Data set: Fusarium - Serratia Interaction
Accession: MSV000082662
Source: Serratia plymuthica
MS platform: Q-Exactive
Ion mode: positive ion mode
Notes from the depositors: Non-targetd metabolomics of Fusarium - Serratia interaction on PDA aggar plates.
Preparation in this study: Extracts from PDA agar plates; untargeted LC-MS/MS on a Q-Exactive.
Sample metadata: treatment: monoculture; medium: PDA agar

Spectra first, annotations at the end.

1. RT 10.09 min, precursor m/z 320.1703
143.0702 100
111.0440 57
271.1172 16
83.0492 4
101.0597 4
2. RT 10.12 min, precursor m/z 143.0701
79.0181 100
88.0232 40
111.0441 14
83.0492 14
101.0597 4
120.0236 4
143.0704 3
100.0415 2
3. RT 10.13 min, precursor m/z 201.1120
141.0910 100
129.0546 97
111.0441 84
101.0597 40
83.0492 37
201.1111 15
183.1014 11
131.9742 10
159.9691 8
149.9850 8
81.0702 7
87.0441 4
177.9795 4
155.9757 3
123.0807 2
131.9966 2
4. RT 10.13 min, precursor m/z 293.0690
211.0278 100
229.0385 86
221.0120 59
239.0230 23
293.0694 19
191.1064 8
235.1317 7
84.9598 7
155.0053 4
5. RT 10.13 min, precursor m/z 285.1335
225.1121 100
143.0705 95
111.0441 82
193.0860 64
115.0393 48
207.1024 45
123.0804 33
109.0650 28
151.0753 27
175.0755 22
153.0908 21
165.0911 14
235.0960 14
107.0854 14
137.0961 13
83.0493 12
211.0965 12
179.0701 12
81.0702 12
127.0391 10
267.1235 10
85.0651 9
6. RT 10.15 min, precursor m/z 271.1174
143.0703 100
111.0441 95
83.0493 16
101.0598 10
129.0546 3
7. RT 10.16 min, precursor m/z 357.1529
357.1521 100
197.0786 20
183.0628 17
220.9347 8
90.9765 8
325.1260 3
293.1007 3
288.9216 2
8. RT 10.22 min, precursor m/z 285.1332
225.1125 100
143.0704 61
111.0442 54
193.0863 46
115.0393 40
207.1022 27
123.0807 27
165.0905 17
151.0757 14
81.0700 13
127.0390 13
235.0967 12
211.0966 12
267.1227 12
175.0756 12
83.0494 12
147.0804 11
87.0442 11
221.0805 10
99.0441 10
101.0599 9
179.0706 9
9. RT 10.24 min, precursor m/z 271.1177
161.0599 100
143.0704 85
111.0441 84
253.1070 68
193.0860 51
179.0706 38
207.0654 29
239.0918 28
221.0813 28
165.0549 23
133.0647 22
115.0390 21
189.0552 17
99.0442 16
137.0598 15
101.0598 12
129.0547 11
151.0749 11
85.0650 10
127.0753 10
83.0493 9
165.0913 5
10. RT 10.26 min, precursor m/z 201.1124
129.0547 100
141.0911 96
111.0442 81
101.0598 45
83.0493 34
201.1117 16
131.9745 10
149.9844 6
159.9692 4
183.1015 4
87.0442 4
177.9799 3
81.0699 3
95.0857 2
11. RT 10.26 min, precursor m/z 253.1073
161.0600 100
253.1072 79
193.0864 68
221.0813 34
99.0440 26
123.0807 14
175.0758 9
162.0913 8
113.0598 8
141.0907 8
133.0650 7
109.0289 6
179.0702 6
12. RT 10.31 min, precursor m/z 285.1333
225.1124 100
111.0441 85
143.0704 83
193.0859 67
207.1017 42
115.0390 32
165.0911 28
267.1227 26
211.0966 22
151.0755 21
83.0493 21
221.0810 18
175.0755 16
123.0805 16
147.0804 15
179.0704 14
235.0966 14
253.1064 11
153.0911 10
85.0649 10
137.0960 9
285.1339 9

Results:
1 (320.1703): Composition C14H26NO7+; not identified further.
Peak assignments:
  m/z 271.1172 C13H19O6+
  m/z 143.0702 C7H11O3+
  m/z 111.0440 C6H7O2+
  m/z 83.0492 C5H7O+
2 (143.0701): Composition C7H11O3+; not identified further.
Possible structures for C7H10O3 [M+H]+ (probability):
  Glycidyl methacrylate, C=C(C)C(=O)OCC1CO1: 0.19
  Diallyl carbonate, C=CCOC(=O)OCC=C: 0.04
  something else: 0.77
Peak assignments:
  m/z 143.0704 C7H11O3+ precursor
  m/z 111.0441 C6H7O2+
  m/z 101.0597 C5H9O2+
  m/z 83.0492 C5H7O+
  m/z 79.0181 C5H3O+
3 (201.1120): Composition C10H17O4+; not identified further.
Peak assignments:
  m/z 201.1111 C10H17O4+ precursor
  m/z 183.1014 C10H15O3+
  m/z 141.0910 C8H13O2+
  m/z 129.0546 C6H9O3+
  m/z 111.0441 C6H7O2+
  m/z 101.0597 C5H9O2+
  m/z 87.0441 C4H7O2+
  m/z 83.0492 C5H7O+
  m/z 81.0702 C6H9+
4 (293.0690): Unknown.
5 (285.1335): Composition C14H21O6+; not identified further.
Peak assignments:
  m/z 267.1235 C14H19O5+
  m/z 235.0960 C13H15O4+
  m/z 225.1121 C12H17O4+
  m/z 211.0965 C11H15O4+
  m/z 207.1024 C12H15O3+
  m/z 193.0860 C11H13O3+
  m/z 179.0701 C10H11O3+
  m/z 175.0755 C11H11O2+
  m/z 165.0911 C10H13O2+
  m/z 153.0908 C9H13O2+
  m/z 151.0753 C9H11O2+
  m/z 143.0705 C7H11O3+
  m/z 137.0961 C9H13O+
  m/z 127.0391 C6H7O3+
  m/z 123.0804 C8H11O+
  m/z 115.0393 C5H7O3+
  m/z 111.0441 C6H7O2+
  m/z 109.0650 C7H9O+
  m/z 107.0854 C8H11+
  m/z 85.0651 C5H9O+
  m/z 83.0493 C5H7O+
  m/z 81.0702 C6H9+
6 (271.1174): Tentative composition C13H19O6+.
Peak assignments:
  m/z 143.0703 C7H11O3+
  m/z 111.0441 C6H7O2+
  m/z 101.0598 C5H9O2+
  m/z 83.0493 C5H7O+
7 (357.1529): No annotation.
8 (285.1332): Composition C14H21O6+; not identified further.
Peak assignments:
  m/z 267.1227 C14H19O5+
  m/z 235.0967 C13H15O4+
  m/z 225.1125 C12H17O4+
  m/z 221.0805 C12H13O4+
  m/z 211.0966 C11H15O4+
  m/z 207.1022 C12H15O3+
  m/z 193.0863 C11H13O3+
  m/z 179.0706 C10H11O3+
  m/z 175.0756 C11H11O2+
  m/z 165.0905 C10H13O2+
  m/z 151.0757 C9H11O2+
  m/z 147.0804 C10H11O+
  m/z 143.0704 C7H11O3+
  m/z 127.0390 C6H7O3+
  m/z 123.0807 C8H11O+
  m/z 115.0393 C5H7O3+
  m/z 111.0442 C6H7O2+
  m/z 101.0599 C5H9O2+
  m/z 99.0441 C5H7O2+
  m/z 87.0442 C4H7O2+
  m/z 83.0494 C5H7O+
  m/z 81.0700 C6H9+
9 (271.1177): Composition C13H19O6+; not identified further.
Peak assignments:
  m/z 253.1070 C13H17O5+
  m/z 239.0918 C12H15O5+
  m/z 221.0813 C12H13O4+
  m/z 207.0654 C11H11O4+
  m/z 193.0860 C11H13O3+
  m/z 189.0552 C11H9O3+
  m/z 179.0706 C10H11O3+
  m/z 165.0913 C10H13O2+
  m/z 165.0549 C9H9O3+
  m/z 161.0599 C10H9O2+
  m/z 151.0749 C9H11O2+
  m/z 143.0704 C7H11O3+
  m/z 137.0598 C8H9O2+
  m/z 133.0647 C9H9O+
  m/z 129.0547 C6H9O3+
  m/z 127.0753 C7H11O2+
  m/z 115.0390 C5H7O3+
  m/z 111.0441 C6H7O2+
  m/z 101.0598 C5H9O2+
  m/z 99.0442 C5H7O2+
  m/z 85.0650 C5H9O+
  m/z 83.0493 C5H7O+
10 (201.1124): Composition C10H17O4+; not identified further.
Peak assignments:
  m/z 201.1117 C10H17O4+ precursor
  m/z 141.0911 C8H13O2+
  m/z 129.0547 C6H9O3+
  m/z 111.0442 C6H7O2+
  m/z 101.0598 C5H9O2+
  m/z 83.0493 C5H7O+
11 (253.1073): Composition C13H17O5+; not identified further.
Peak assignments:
  m/z 253.1072 C13H17O5+ precursor
  m/z 221.0813 C12H13O4+
  m/z 193.0864 C11H13O3+
  m/z 179.0702 C10H11O3+
  m/z 175.0758 C11H11O2+
  m/z 161.0600 C10H9O2+
  m/z 141.0907 C8H13O2+
  m/z 133.0650 C9H9O+
  m/z 123.0807 C8H11O+
  m/z 113.0598 C6H9O2+
  m/z 109.0289 C6H5O2+
  m/z 99.0440 C5H7O2+
12 (285.1333): Composition C14H21O6+; not identified further.
Peak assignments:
  m/z 285.1339 C14H21O6+ precursor
  m/z 267.1227 C14H19O5+
  m/z 253.1064 C13H17O5+
  m/z 235.0966 C13H15O4+
  m/z 225.1124 C12H17O4+
  m/z 221.0810 C12H13O4+
  m/z 211.0966 C11H15O4+
  m/z 207.1017 C12H15O3+
  m/z 193.0859 C11H13O3+
  m/z 179.0704 C10H11O3+
  m/z 175.0755 C11H11O2+
  m/z 165.0911 C10H13O2+
  m/z 153.0911 C9H13O2+
  m/z 151.0755 C9H11O2+
  m/z 147.0804 C10H11O+
  m/z 143.0704 C7H11O3+
  m/z 137.0960 C9H13O+
  m/z 123.0805 C8H11O+
  m/z 115.0390 C5H7O3+
  m/z 111.0441 C6H7O2+
  m/z 85.0649 C5H9O+
  m/z 83.0493 C5H7O+
